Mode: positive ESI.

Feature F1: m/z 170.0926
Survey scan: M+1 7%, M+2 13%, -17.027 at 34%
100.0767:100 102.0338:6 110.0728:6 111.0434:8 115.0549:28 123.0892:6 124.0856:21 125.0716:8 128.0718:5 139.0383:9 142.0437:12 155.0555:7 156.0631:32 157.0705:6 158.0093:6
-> Ion C7H12N3O2+, likely [M+H]+ of C7H11N3O2; structure open. Estimated probability 0.91. RT = 1.2 min Collision energy 15.
Candidates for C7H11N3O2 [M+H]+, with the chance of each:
- c1nc(CN2CCOCC2)no1 (in silico): 0.08
- 1-(1,2,4-oxadiazol-3-ylmethyl)pyrrolidin-3-ol, OC1CCN(Cc2ncon2)C1: 0.05
- none of these: 0.87
Peak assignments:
- 100.0767 C5H10NO+ loss of C2H2N2O
- 111.0434 C6H7O2+ loss of CH5N3
- 124.0856 C6H10N3+ loss of CH2O2
- 125.0716 C6H9N2O+ loss of CH3NO
- 128.0718 C6H10NO2+ loss of CH2N2

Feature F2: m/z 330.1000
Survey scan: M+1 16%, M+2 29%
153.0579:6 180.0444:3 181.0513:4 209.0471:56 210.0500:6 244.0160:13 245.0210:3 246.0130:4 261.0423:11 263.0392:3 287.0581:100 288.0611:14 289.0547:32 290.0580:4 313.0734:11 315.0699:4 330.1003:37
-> Ion C17H17ClN3O2+, likely [M+H]+ of C17H16ClN3O2; structure open. Estimated probability 1.00. RT = 2.8 min Collision energy 15.
Candidates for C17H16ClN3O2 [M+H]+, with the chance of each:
- 8-Hydroxyamoxapine, Oc1ccc2c(c1)N=C(N1CCNCC1)c1cc(Cl)ccc1O2: 0.16
- 7-Hydroxyamoxapine, Oc1ccc2c(c1)Oc1ccc(Cl)cc1C(N1CCNCC1)=N2: 0.16
- none of these: 0.68
Peak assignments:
- 209.0471 C10H10ClN2O+
- 244.0160 C13H7ClNO2+ loss of C4H10N2
- 261.0423 C13H10ClN2O2+ loss of C4H7N
- 287.0581 C15H12ClN2O2+ loss of C2H5N
- 313.0734 C17H14ClN2O2+ loss of NH3
- 330.1003 C17H17ClN3O2+ (precursor)

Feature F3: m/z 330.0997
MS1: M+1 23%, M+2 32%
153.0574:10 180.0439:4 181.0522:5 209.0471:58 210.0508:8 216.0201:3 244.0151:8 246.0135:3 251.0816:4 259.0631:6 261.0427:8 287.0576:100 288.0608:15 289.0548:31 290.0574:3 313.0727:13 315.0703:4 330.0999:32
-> Ion C17H17ClN3O2+, likely [M+H]+ of C17H16ClN3O2; structure open. Estimated probability 1.00. RT = 3.4 min Collision energy 15.
Candidates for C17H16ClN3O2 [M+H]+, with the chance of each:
- 8-Hydroxyamoxapine, Oc1ccc2c(c1)N=C(N1CCNCC1)c1cc(Cl)ccc1O2: 0.16
- 7-Hydroxyamoxapine, Oc1ccc2c(c1)Oc1ccc(Cl)cc1C(N1CCNCC1)=N2: 0.16
- none of these: 0.68
Peak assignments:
- 181.0522 C9H10ClN2+
- 209.0471 C10H10ClN2O+
- 244.0151 C13H7ClNO2+ loss of C4H10N2
- 259.0631 C14H12ClN2O+ loss of C3H5NO
- 261.0427 C13H10ClN2O2+ loss of C4H7N
- 287.0576 C15H12ClN2O2+ loss of C2H5N
- 313.0727 C17H14ClN2O2+ loss of NH3
- 330.0999 C17H17ClN3O2+ (precursor)

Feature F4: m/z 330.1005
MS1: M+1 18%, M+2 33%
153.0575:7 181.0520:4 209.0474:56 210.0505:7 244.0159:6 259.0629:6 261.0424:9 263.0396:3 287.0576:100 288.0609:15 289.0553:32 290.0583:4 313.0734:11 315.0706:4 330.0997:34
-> Ion C17H17ClN3O2+, likely [M+H]+ of C17H16ClN3O2; structure open. Estimated probability 1.00. RT = 4.0 min Collision energy 15.
Candidates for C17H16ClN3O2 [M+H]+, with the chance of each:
- 8-Hydroxyamoxapine, Oc1ccc2c(c1)N=C(N1CCNCC1)c1cc(Cl)ccc1O2: 0.13
- 7-Hydroxyamoxapine, Oc1ccc2c(c1)Oc1ccc(Cl)cc1C(N1CCNCC1)=N2: 0.13
- none of these: 0.74
Peak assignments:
- 209.0474 C10H10ClN2O+
- 244.0159 C13H7ClNO2+ loss of C4H10N2
- 259.0629 C14H12ClN2O+ loss of C3H5NO
- 261.0424 C13H10ClN2O2+ loss of C4H7N
- 287.0576 C15H12ClN2O2+ loss of C2H5N
- 313.0734 C17H14ClN2O2+ loss of NH3
- 330.0997 C17H17ClN3O2+ (precursor)

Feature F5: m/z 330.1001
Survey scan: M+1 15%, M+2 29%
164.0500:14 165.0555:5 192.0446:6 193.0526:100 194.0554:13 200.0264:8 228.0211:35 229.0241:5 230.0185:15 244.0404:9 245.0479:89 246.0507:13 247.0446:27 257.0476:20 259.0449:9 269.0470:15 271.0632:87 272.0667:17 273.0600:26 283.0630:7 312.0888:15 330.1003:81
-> Ion C17H17ClN3O2+, likely [M+H]+ of C17H16ClN3O2; structure open. Estimated probability 0.95. RT = 6.6 min Collision energy 15.
Peak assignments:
- 193.0526 C10H10ClN2+
- 200.0264 C12H7ClN+
- 228.0211 C13H7ClNO+
- 245.0479 C13H10ClN2O+ loss of C4H7NO
- 257.0476 C14H10ClN2O+ loss of C3H7NO
- 269.0470 C15H10ClN2O+ loss of C2H7NO
- 271.0632 C15H12ClN2O+ loss of C2H5NO
- 283.0630 C16H12ClN2O+ loss of CH5NO
- 312.0888 C17H15ClN3O+ loss of H2O
- 330.1003 C17H17ClN3O2+ (precursor)

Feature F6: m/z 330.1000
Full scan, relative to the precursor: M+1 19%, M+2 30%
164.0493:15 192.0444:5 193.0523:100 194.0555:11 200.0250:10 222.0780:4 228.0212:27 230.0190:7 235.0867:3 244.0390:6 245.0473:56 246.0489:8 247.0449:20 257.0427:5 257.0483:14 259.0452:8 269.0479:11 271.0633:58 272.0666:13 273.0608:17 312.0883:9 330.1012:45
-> Ion C17H17ClN3O2+, likely [M+H]+ of C17H16ClN3O2; structure open. Estimated probability 0.95. RT = 6.9 min Collision energy 15.
Peak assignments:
- 193.0523 C10H10ClN2+
- 200.0250 C12H7ClN+
- 228.0212 C13H7ClNO+
- 245.0473 C13H10ClN2O+ loss of C4H7NO
- 257.0483 C14H10ClN2O+ loss of C3H7NO
- 269.0479 C15H10ClN2O+ loss of C2H7NO
- 271.0633 C15H12ClN2O+ loss of C2H5NO
- 312.0883 C17H15ClN3O+ loss of H2O
- 330.1012 C17H17ClN3O2+ (precursor)

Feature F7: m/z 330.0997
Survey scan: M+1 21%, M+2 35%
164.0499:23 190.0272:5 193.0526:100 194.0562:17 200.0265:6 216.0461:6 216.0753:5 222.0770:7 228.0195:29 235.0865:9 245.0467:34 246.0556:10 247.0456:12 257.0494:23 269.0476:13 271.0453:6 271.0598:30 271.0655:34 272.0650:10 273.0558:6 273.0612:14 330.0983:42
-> Ion C17H17ClN3O2+, likely [M+H]+ of C17H16ClN3O2; structure open. Estimated probability 0.91. RT = 7.2 min Collision energy 15.
Peak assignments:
- 193.0526 C10H10ClN2+
- 200.0265 C12H7ClN+
- 216.0753 C11H10N3O2+
- 228.0195 C13H7ClNO+
- 235.0865 C15H11N2O+ loss of C2H6ClNO
- 245.0467 C13H10ClN2O+ loss of C4H7NO
- 257.0494 C14H10ClN2O+ loss of C3H7NO
- 269.0476 C15H10ClN2O+ loss of C2H7NO
- 271.0655 C15H12ClN2O+ loss of C2H5NO
- 330.0983 C17H17ClN3O2+ (precursor)

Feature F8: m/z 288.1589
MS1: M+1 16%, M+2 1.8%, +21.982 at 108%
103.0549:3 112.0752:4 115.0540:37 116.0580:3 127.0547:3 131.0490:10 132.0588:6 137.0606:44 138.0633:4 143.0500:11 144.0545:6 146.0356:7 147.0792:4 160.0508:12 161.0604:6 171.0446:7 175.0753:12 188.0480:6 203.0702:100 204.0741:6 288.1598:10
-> The ion is C17H22NO3+. Class: Phenols. Estimated probability 1.00. RT = 7.3 min Collision energy 15.
Peak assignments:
- 115.0540 C9H7+
- 131.0490 C9H7O+
- 137.0606 C8H9O2+
- 143.0500 C10H7O+
- 147.0792 C10H11O+
- 161.0604 C10H9O2+
- 171.0446 C11H7O2+
- 175.0753 C11H11O2+
- 203.0702 C12H11O3+ loss of C5H11N
- 288.1598 C17H22NO3+ (precursor)

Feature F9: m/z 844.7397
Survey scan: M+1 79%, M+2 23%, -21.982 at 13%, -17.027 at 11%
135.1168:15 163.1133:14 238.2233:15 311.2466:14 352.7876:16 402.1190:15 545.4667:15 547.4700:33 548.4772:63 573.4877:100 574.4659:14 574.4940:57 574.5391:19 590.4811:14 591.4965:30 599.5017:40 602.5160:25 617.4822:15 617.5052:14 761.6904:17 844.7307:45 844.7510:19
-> The ion is C53H98NO6+. Class: Glycerolipids. Estimated probability 0.95. RT = 12.0 min Collision energy 15.
Peak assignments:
- 135.1168 C10H15+
- 163.1133 C11H15O+
- 547.4700 C35H63O4+
- 573.4877 C37H65O4+
- 574.5391 C34H72NO5+
- 590.4811 C36H64NO5+
- 591.4965 C37H67O5+
- 599.5017 C39H67O4+
- 602.5160 C38H68NO4+
- 617.4822 C38H65O6+
- 844.7307 C53H98NO6+ (precursor)

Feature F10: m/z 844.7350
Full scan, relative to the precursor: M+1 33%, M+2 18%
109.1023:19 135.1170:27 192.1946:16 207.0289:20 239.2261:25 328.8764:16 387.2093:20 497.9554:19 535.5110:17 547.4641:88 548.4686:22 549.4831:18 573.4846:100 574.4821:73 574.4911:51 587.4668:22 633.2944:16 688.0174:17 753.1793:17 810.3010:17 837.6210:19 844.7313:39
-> The ion is C53H98NO6+. Class: Glycerolipids. Estimated probability 0.94. RT = 12.3 min Collision energy 15.
Peak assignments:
- 109.1023 C8H13+
- 135.1170 C10H15+
- 207.0289 C10H7O5+
- 535.5110 C35H67O3+
- 573.4846 C37H65O4+
- 574.4821 C36H64NO4+
- 587.4668 C37H63O5+
- 844.7313 C53H98NO6+ (precursor)

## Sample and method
MS platform: Waters SYNAPT G2-S
